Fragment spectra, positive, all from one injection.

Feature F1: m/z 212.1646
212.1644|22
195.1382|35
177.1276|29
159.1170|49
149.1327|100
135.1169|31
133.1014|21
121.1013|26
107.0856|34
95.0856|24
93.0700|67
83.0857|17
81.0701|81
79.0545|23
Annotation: Ion formula C12H22NO2+; adduct and structure open. Retention 414 s.
Peaks: 212.1644 C12H22NO2+ precursor | 195.1382 C12H19O2+ (NH3 lost) | 177.1276 C12H17O+ (H2O + NH3 lost) | 159.1170 C12H15+ (2 H2O + NH3 lost) | 149.1327 C11H17+ (CH5NO2 lost) | 135.1169 C10H15+ (C2H7NO2 lost) | 133.1014 C10H13+ (C2H9NO2 lost) | 107.0856 C8H11+ | 95.0856 C7H11+ | 93.0700 C7H9+ | 83.0857 C6H11+ | 81.0701 C6H9+ | 79.0545 C6H7+

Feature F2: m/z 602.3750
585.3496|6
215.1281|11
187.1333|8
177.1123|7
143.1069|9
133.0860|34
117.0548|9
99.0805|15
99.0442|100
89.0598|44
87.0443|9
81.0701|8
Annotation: C27H56NO13+; most likely C27H52O13 as [M+NH4]+. No structure assigned. Retention 412 s.
Peaks: 585.3496 C27H53O13+ (NH3 lost) | 215.1281 C11H19O4+ | 187.1333 C10H19O3+ | 177.1123 C8H17O4+ | 143.1069 C8H15O2+ | 133.0860 C6H13O3+ | 117.0548 C5H9O3+ | 99.0805 C6H11O+ | 99.0442 C5H7O2+ | 89.0598 C4H9O2+ | 87.0443 C4H7O2+ | 81.0701 C6H9+

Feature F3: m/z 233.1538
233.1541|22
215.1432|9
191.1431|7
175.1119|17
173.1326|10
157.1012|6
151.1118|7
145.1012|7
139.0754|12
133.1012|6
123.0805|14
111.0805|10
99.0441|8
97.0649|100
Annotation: Ion formula C15H21O2+; adduct and structure open. Retention 414 s.
Peaks: 233.1541 C15H21O2+ precursor | 215.1432 C15H19O+ (H2O lost) | 191.1431 C13H19O+ (C2H2O lost) | 175.1119 C12H15O+ (C3H6O lost) | 173.1326 C13H17+ (C2H4O2 lost) | 157.1012 C12H13+ (C3H8O2 lost) | 151.1118 C10H15O+ (C5H6O lost) | 145.1012 C11H13+ (C4H8O2 lost) | 139.0754 C8H11O2+ (C7H10 lost) | 133.1012 C10H13+ | 111.0805 C7H11O+ | 99.0441 C5H7O2+ | 97.0649 C6H9O+

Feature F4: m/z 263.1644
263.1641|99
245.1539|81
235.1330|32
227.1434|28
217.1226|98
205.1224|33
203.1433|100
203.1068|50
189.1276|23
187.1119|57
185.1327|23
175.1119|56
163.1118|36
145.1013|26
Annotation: Ion formula C16H23O3+; adduct and structure open. Retention 411 s.
Peaks: 263.1641 C16H23O3+ precursor | 245.1539 C16H21O2+ (H2O lost) | 235.1330 C14H19O3+ (C2H4 lost) | 227.1434 C16H19O+ (2 H2O lost) | 217.1226 C14H17O2+ (C2H6O lost) | 205.1224 C13H17O2+ (C3H6O lost) | 203.1433 C14H19O+ (C2H4O2 lost) | 203.1068 C13H15O2+ (C3H8O lost) | 189.1276 C13H17O+ (C3H6O2 lost) | 187.1119 C13H15O+ (C3H8O2 lost) | 185.1327 C14H17+ (C2H6O3 lost) | 175.1119 C12H15O+ (C4H8O2 lost) | 163.1118 C11H15O+ | 145.1013 C11H13+

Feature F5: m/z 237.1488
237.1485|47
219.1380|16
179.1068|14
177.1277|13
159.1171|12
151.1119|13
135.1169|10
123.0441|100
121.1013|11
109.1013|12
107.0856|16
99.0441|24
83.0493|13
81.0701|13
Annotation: Ion formula C14H21O3+; adduct and structure open. Retention 410 s.
Peaks: 237.1485 C14H21O3+ precursor | 219.1380 C14H19O2+ (H2O lost) | 179.1068 C11H15O2+ (C3H6O lost) | 177.1277 C12H17O+ (C2H4O2 lost) | 159.1171 C12H15+ (C2H6O3 lost) | 151.1119 C10H15O+ (C4H6O2 lost) | 135.1169 C10H15+ | 123.0441 C7H7O2+ | 109.1013 C8H13+ | 107.0856 C8H11+ | 99.0441 C5H7O2+ | 83.0493 C5H7O+ | 81.0701 C6H9+

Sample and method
Source given for the study: environmental samples
Instrument: Q Exactive
Study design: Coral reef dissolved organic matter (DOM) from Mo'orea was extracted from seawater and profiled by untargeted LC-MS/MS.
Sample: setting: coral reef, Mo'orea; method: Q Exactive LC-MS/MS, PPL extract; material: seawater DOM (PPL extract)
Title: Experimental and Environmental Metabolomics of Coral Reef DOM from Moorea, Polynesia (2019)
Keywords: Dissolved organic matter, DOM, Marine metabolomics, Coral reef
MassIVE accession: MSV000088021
